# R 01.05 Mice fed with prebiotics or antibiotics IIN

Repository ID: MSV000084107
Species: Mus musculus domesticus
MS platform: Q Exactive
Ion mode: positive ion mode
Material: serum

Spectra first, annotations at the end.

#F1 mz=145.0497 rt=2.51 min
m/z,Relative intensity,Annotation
53.0395,15,C4H5+
55.0188,7,C3H3O+
57.0345,10,C3H5O+
71.0499,39,C4H7O+
81.0341,6,C5H5O+
99.0446,100,C5H7O2+
127.0394,19,C6H7O3+
145.0496,15,precursor
#F2 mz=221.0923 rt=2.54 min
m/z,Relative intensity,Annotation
55.0552,7,C4H7+
57.0707,14,C4H9+
111.0814,7,C7H11O+
121.0643,6,
130.0656,23,C9H8N+
158.0598,38,C10H8NO+
176.0705,77,C10H10NO2+
193.1596,11,
204.0656,100,C11H10NO3+
221.0932,7,precursor
#F3 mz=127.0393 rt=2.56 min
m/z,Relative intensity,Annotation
53.0394,8,C4H5+
55.0187,23,C3H3O+
57.0344,4,C3H5O+
69.0342,3,C4H5O+
71.0499,16,C4H7O+
81.0343,11,C5H5O+
81.0705,4,
99.0448,5,C5H7O2+
109.0289,9,C6H5O2+
127.0393,100,precursor

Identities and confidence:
F1 (145.0497): Composition C6H9O4+; not identified further.
F2 (221.0923): Composition C11H13N2O3+; not identified further.
Candidates, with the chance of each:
- Indole-3-pyrubate, O=C(O)C(=O)Cc1c[nH]c2ccccc12 as [M+NH4]+: 0.30
- 5-hydroxy-l-tryptophan, NC(Cc1c[nH]c2ccc(O)cc12)C(=O)O as [M+H]+: 0.03
- something else: 0.67
F3 (127.0393): Composition C6H7O3+; not identified further. Likely class: Pyrans.
